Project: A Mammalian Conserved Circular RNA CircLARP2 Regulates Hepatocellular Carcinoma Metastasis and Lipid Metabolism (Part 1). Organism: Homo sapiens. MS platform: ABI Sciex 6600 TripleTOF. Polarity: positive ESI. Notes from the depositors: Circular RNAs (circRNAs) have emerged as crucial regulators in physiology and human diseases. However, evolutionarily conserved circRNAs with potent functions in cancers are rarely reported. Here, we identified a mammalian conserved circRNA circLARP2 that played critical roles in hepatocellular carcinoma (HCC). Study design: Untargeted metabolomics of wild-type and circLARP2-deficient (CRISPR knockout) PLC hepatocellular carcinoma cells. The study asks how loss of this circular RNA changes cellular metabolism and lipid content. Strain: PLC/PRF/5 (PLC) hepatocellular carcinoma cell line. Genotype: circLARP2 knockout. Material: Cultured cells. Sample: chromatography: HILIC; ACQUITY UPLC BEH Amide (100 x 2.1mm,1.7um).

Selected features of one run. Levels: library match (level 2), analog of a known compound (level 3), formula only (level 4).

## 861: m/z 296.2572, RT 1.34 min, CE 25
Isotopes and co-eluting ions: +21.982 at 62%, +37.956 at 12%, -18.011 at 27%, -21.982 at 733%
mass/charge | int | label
81.0703 | 202 | C6H9+
90.9769 | 107 | 
95.0858 | 184 | C7H11+
109.1012 | 173 | C8H13+
121.1012 | 139 | C9H13+
123.1168 | 146 | C9H15+
127.1116 | 262 | C8H15O+
135.1166 | 180 | C10H15+
141.1271 | 276 | C9H17O+
153.1270 | 185 | C10H17O+
243.2104 | 135 | C18H27+
261.2207 | 267 | C18H29O+
279.2313 | 999 | C18H31O2+
296.2581 | 411 | precursor
Assignment: The ion is C18H34NO2+.

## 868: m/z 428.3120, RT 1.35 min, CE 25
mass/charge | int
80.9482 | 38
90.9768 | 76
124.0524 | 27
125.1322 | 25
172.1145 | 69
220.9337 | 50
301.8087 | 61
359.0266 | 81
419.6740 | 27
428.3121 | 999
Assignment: Not annotated.

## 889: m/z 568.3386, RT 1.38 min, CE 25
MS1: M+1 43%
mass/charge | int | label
86.0968 | 49 | C5H12N+
104.1071 | 427 | C5H14NO+
184.0729 | 999 | C5H15NO4P+
550.3282 | 75 | C30H49NO6P+
568.3386 | 201 | precursor
Assignment: Level 3: LPC 22:6 | C30H50NO7P | [M+H]+.

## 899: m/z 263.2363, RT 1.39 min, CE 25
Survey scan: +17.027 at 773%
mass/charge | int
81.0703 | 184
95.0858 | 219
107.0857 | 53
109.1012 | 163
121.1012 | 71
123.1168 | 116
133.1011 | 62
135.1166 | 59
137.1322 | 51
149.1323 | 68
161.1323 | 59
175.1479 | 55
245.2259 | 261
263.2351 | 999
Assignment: No confident match or formula.

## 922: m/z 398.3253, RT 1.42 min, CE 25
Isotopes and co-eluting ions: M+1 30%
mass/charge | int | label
85.0287 | 514 | C4H5O2+
144.1018 | 20 | 
237.2202 | 23 | 
339.2520 | 75 | 
398.3253 | 999 | precursor
Assignment: Level 3: CAR 16:1 | C23H43NO4 | [M+H]+.

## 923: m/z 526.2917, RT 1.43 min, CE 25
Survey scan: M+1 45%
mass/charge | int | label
79.0547 | 44 | C6H7+
81.0703 | 51 | C6H9+
91.0544 | 47 | C7H7+
93.0702 | 59 | C7H9+
95.0858 | 37 | 
105.0700 | 34 | 
107.0855 | 35 | 
119.0854 | 43 | C9H11+
131.0854 | 39 | 
133.1011 | 35 | 
354.2778 | 40 | 
385.2727 | 999 | 
Assignment: Fragments are those of a lysophosphatidylethanolamine. Mass fits LPE 22:6, C27H44NO7P, as [M+H]+. Double-bond position and branching are not determined.

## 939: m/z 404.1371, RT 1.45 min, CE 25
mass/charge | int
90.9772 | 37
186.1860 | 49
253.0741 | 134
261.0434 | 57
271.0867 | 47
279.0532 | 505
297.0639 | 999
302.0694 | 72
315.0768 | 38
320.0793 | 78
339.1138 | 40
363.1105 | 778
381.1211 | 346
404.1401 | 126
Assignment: Not annotated.

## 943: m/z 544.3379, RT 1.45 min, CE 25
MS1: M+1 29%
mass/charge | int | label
86.0968 | 44 | C5H12N+
104.1071 | 363 | C5H14NO+
184.0728 | 999 | C5H15NO4P+
526.3280 | 70 | C28H49NO6P+
544.3388 | 205 | precursor
Assignment: [M+H]+ of LPC 20:4, C28H50NO7P (rule-based lipid annotation).

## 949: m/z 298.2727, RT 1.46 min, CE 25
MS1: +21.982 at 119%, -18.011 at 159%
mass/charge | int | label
81.0703 | 152 | C6H9+
83.0859 | 184 | C6H11+
95.0858 | 129 | C7H11+
97.1014 | 222 | C7H13+
109.1012 | 120 | C8H13+
111.1169 | 151 | C8H15+
123.1168 | 125 | C9H15+
141.1271 | 327 | C9H17O+
245.2259 | 221 | C18H29+
253.2518 | 150 | C17H33O+
263.2364 | 227 | C18H31O+
280.2631 | 999 | C18H34NO+
281.2462 | 135 | 
298.2734 | 460 | precursor
Assignment: The ion is C18H36NO2+.

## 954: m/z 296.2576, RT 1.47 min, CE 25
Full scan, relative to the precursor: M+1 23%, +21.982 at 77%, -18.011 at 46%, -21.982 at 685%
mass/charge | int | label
81.0703 | 272 | C6H9+
90.9770 | 290 | 
95.0858 | 321 | C7H11+
109.1012 | 240 | C8H13+
121.1011 | 242 | C9H13+
123.1167 | 193 | C9H15+
135.1165 | 246 | C10H15+
232.9274 | 330 | 
233.2259 | 442 | C17H29+
243.2103 | 276 | C18H27+
250.9376 | 180 | 
261.2207 | 588 | C18H29O+
279.2313 | 999 | C18H31O2+
296.2579 | 634 | precursor
Assignment: The ion is C18H34NO2+.

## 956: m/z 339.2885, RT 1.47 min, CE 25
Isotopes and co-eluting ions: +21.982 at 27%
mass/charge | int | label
81.0703 | 112 | C6H9+
83.0859 | 137 | C6H11+
85.0288 | 939 | C4H5O2+
91.0543 | 61 | C7H7+
95.0858 | 163 | C7H11+
97.1015 | 146 | C7H13+
109.1013 | 105 | C8H13+
111.1165 | 56 | C8H15+
121.1011 | 119 | C9H13+
123.1169 | 57 | C9H15+
135.1167 | 98 | C10H15+
149.1323 | 73 | C11H17+
198.1275 | 86 | 
339.2889 | 999 | precursor
Assignment: The ion is C21H39O3+.

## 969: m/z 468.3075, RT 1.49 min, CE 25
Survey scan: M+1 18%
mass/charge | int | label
86.0967 | 53 | C5H12N+
104.1071 | 741 | C5H14NO+
149.0230 | 214 | C8H5O3+
167.0336 | 83 | C8H7O4+
184.0729 | 999 | C5H15NO4P+
450.2973 | 144 | C22H45NO6P+
468.3070 | 425 | precursor
Assignment: LPC 14:0, C22H46NO7P, [M+H]+; lysophosphatidylcholine by its class-specific fragments.

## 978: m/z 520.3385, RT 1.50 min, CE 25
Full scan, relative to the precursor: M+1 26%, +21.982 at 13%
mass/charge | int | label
104.1072 | 144 | C5H14NO+
184.0729 | 999 | C5H15NO4P+
264.2682 | 71 | C18H34N+
502.3279 | 34 | 
502.4974 | 87 | 
520.3386 | 113 | precursor
Assignment: lysophosphatidylcholine; LPC 18:2; C26H50NO7P; [M+H]+.

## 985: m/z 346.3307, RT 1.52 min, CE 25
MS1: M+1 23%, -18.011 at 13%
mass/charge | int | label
80.9482 | 8 | 
91.0544 | 8 | C7H7+
149.0601 | 9 | 
198.1273 | 17 | 
284.2940 | 125 | C18H38NO+
328.3217 | 11 | C20H42NO2+
346.3306 | 999 | precursor
Assignment: The ion is C20H44NO3+.
Ranked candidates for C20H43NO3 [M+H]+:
- 2-[2-(2-hydroxyethoxy)ethyl-tetradecylamino]ethanol, CCCCCCCCCCCCCCN(CCO)CCOCCO 38%
- not listed 62%

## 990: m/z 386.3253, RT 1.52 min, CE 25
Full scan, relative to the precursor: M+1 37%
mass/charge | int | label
85.0287 | 553 | C4H5O2+
144.1018 | 19 | 
225.2210 | 30 | C15H29O+
327.2522 | 136 | C19H35O4+
386.3253 | 999 | precursor
Assignment: Lipid: CAR 15:0 (C22H43NO4, [M+H]+). Branching and the place of the chain on the backbone are not determined.

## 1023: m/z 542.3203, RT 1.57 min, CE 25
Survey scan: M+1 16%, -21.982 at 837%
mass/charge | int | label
85.1015 | 33 | 
86.0967 | 98 | C5H12N+
89.0600 | 155 | 
104.1071 | 761 | C5H14NO+
133.0857 | 143 | 
146.9814 | 199 | C2H5NaO4P+
177.1122 | 51 | 
337.2732 | 79 | C21H37O3+
371.2280 | 36 | 
483.2474 | 999 | C23H41NaO7P+
542.3204 | 344 | precursor
Assignment: Ion C26H50NNaO7P+, likely [M+Na]+ of C26H50NO7P; structure open. Class: Glycerophospholipids.

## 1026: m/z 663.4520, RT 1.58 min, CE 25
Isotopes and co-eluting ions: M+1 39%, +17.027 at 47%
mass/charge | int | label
439.2024 | 170 | C26H32O4P+
495.2648 | 999 | C30H40O4P+
551.3271 | 744 | C34H48O4P+
607.3895 | 464 | C38H56O4P+
663.4528 | 138 | precursor
Assignment: [M+H]+ of Tris(2,4-di-tert-butylphenyl)phosphate (C42H63O4P); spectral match. CC(C)(C)c1ccc(OP(=O)(Oc2ccc(C(C)(C)C)cc2C(C)(C)C)Oc2ccc(C(C)(C)C)cc2C(C)(C)C)c(C(C)(C)C)c1

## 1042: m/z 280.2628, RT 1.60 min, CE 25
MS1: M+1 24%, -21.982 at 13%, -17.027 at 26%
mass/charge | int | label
81.0703 | 173 | C6H9+
83.0859 | 123 | C6H11+
95.0858 | 225 | C7H11+
97.1013 | 114 | C7H13+
109.1012 | 181 | C8H13+
123.1168 | 120 | C9H15+
133.1008 | 99 | C10H13+
135.1166 | 85 | C10H15+
147.1165 | 88 | C11H15+
161.1321 | 90 | 
165.1635 | 87 | C12H21+
245.2259 | 471 | C18H29+
263.2363 | 561 | C18H31O+
280.2625 | 999 | precursor
Assignment: The ion is C18H34NO+.

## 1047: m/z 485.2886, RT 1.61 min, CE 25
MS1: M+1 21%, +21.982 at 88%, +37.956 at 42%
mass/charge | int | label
89.0600 | 54 | 
91.0547 | 52 | C7H7+
105.0699 | 167 | C8H9+
133.1010 | 999 | C10H13+
147.0802 | 42 | C10H11O+
Assignment: [M+H]+ of C29H40O6; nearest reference CCCc1ccc(C2OC(C(O)CO)C3OC(c4ccc(CCC)cc4)OC(CCC)C3O2)cc1, or a close isomer.

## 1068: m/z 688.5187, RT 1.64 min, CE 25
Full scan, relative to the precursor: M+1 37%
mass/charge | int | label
87.0444 | 73 | C4H7O2+
89.0600 | 901 | C4H9O2+
131.0702 | 48 | C6H11O3+
133.0857 | 999 | C6H13O3+
177.1117 | 374 | C8H17O4+
221.1376 | 67 | C10H21O5+
283.1738 | 46 | 
503.3051 | 279 | C22H47O12+
688.5199 | 66 | precursor
Assignment: Level 3: related to the [M+NH4]+ ion of Polidocanol, CCCCCCCCCCCCOCCOCCOCCOCCOCCOCCOCCOCCOCCO, with +C4H8O2 (+88.0524 Da). Ion C34H74NO12+, neutral C34H70O12. The scaffold is a hypothesis.

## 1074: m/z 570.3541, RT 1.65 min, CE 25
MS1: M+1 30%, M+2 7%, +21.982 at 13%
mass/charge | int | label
86.0968 | 51 | C5H12N+
104.1071 | 504 | C5H14NO+
184.0729 | 999 | C5H15NO4P+
552.3436 | 89 | C30H51NO6P+
570.3535 | 268 | precursor
Assignment: Fragments are those of a lysophosphatidylcholine. Mass fits LPC 22:5, C30H52NO7P, as [M+H]+.

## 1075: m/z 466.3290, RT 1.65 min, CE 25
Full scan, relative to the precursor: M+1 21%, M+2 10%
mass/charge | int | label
86.0968 | 69 | C5H12N+
104.1072 | 270 | C5H14NO+
124.9998 | 19 | C2H6O4P+
125.0962 | 10 | 
149.0233 | 9 | 
181.0258 | 52 | C5H10O5P+
184.0730 | 88 | C5H15NO4P+
240.0989 | 72 | C8H19NO5P+
466.3282 | 999 | precursor
Assignment: Ion C23H49NO6P+, likely [M+H]+ of C23H48NO6P; structure open. Class: Glycerophospholipids.

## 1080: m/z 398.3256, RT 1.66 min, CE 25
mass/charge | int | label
81.0701 | 31 | 
85.0288 | 999 | C4H5O2+
88.0761 | 98 | C4H10NO+
90.9768 | 53 | 
144.1013 | 47 | C7H14NO2+
200.0397 | 73 | 
219.2117 | 38 | 
237.2218 | 38 | 
262.0096 | 48 | 
329.9966 | 31 | 
336.3254 | 626 | C22H42NO+
336.3718 | 31 | 
339.2523 | 168 | C20H35O4+
380.3516 | 68 | 
Assignment: The ion is C23H44NO4+. Class: Fatty Acyls.

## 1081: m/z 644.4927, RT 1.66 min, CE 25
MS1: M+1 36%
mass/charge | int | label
87.0445 | 54 | C4H7O2+
89.0600 | 902 | C4H9O2+
131.0703 | 49 | C6H11O3+
133.0858 | 999 | C6H13O3+
177.1118 | 371 | C8H17O4+
221.1374 | 71 | 
415.2551 | 42 | C18H39O10+
459.2799 | 337 | C20H43O11+
461.3225 | 37 | 
644.4960 | 67 | precursor
Assignment: Ion C32H70NO11+, likely [M+NH4]+ of C32H66O11; structure open. Class: Organooxygen compounds.
Ranked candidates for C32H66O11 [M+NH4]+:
- CCCCCCCCCCCCOCCOCCOCCOCCOCCOCCOCCOCCOCCOCCO 37%
- CC(C)CC(C)CC(CC(C)C)OCCOCCOCCOCCOCCOCCOCCOCCOCCOCCO 6%
- CCCCCCCCCCC(C)OCCOCCOCCOCCOCCOCCOCCOCCOCCOCCO (in silico) 4%
- not listed 53%

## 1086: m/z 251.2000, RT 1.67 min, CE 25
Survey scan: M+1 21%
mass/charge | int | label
81.0703 | 100 | C6H9+
93.0702 | 69 | C7H9+
95.0857 | 130 | C7H11+
107.0857 | 87 | C8H11+
113.0961 | 77 | C7H13O+
121.1010 | 134 | C9H13+
127.1118 | 71 | C8H15O+
133.1009 | 85 | C10H13+
135.0801 | 106 | C9H11O+
135.1165 | 75 | C10H15+
215.1790 | 239 | C16H23+
228.9645 | 169 | 
233.1896 | 230 | C16H25O+
251.1999 | 999 | precursor
Assignment: The ion is C16H27O2+.

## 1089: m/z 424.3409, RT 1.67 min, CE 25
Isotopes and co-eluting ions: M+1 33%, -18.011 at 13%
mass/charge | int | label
83.0858 | 26 | C6H11+
85.0288 | 404 | C4H5O2+
89.0600 | 37 | 
90.9769 | 72 | 
97.1014 | 25 | C7H13+
133.0856 | 46 | 
144.1017 | 26 | C7H14NO2+
220.9339 | 133 | 
239.1489 | 55 | 
245.2259 | 25 | C18H29+
288.9209 | 87 | 
384.2424 | 60 | 
407.3363 | 23 | 
424.3410 | 999 | precursor
Assignment: acylcarnitine; CAR 18:2; C25H45NO4; [M+H]+.

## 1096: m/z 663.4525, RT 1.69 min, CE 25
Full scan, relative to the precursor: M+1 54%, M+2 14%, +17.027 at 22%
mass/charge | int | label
439.2024 | 199 | C26H32O4P+
495.2647 | 999 | C30H40O4P+
551.3273 | 733 | C34H48O4P+
607.3900 | 475 | C38H56O4P+
663.4529 | 150 | precursor
Assignment: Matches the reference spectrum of Tris(2,4-di-tert-butylphenyl)phosphate. Formula C42H63O4P, ion [M+H]+, structure CC(C)(C)c1ccc(OP(=O)(Oc2ccc(C(C)(C)C)cc2C(C)(C)C)Oc2ccc(C(C)(C)C)cc2C(C)(C)C)c(C(C)(C)C)c1.

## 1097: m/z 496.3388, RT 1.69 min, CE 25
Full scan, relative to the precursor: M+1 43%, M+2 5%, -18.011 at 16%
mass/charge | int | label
184.0729 | 999 | C5H15NO4P+
496.3379 | 49 | precursor
Assignment: The ion is C24H51NO7P+. Class: Glycerophospholipids.

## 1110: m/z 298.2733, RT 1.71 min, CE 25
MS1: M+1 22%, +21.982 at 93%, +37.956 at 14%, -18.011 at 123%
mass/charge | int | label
81.0702 | 240 | C6H9+
83.0859 | 254 | C6H11+
95.0857 | 310 | C7H11+
97.1015 | 278 | C7H13+
109.1013 | 259 | C8H13+
121.1010 | 137 | C9H13+
123.1168 | 186 | C9H15+
149.1322 | 139 | C11H17+
161.1318 | 169 | C12H17+
165.1635 | 157 | C12H21+
245.2258 | 730 | C18H29+
263.2364 | 999 | C18H31O+
280.2634 | 876 | C18H34NO+
298.2732 | 746 | precursor
Assignment: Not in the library, but it fragments like FA 18:2 offset by +17.0265 = +H3N. That gives C18H36NO2+. The scaffold is a hypothesis.

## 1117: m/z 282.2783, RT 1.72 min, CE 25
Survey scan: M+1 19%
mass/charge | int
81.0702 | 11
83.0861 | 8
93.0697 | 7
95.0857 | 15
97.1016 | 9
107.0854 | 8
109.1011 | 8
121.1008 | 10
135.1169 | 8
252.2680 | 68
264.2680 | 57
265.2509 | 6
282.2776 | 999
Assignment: Unassigned.

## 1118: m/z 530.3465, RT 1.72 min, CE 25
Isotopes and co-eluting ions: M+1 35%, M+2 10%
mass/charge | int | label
85.0651 | 50 | C5H9O+
104.1071 | 91 | 
105.0700 | 72 | C8H9+
111.0803 | 62 | C7H11O+
127.0752 | 34 | 
133.1010 | 999 | C10H13+
147.0802 | 41 | C10H11O+
149.0958 | 211 | C10H13O+
153.0906 | 83 | C9H13O2+
171.1012 | 303 | C9H15O3+
189.1117 | 291 | C9H17O4+
337.2004 | 54 | C19H29O5+
471.2481 | 90 | 
485.2865 | 67 | 
Assignment: The ion is C31H48NO6+. Class: Benzene and substituted derivatives.

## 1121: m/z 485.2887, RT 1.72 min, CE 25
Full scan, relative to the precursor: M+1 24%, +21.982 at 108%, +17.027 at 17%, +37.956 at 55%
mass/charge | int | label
91.0546 | 50 | C7H7+
105.0700 | 133 | C8H9+
133.1010 | 999 | C10H13+
Assignment: [M+H]+ of C29H40O6; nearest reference CCCc1ccc(C2OC(C(O)CO)C3OC(c4ccc(CCC)cc4)OC(CCC)C3O2)cc1, or a close isomer.

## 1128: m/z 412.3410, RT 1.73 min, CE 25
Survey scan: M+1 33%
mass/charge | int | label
85.0288 | 506 | C4H5O2+
90.9769 | 17 | 
144.1018 | 19 | 
233.2262 | 15 | 
251.2363 | 21 | C17H31O+
324.3258 | 19 | 
353.2684 | 59 | C21H37O4+
395.3969 | 20 | 
412.3415 | 999 | precursor
Assignment: Level 3: CAR 17:1 | C24H45NO4 | [M+H]+.
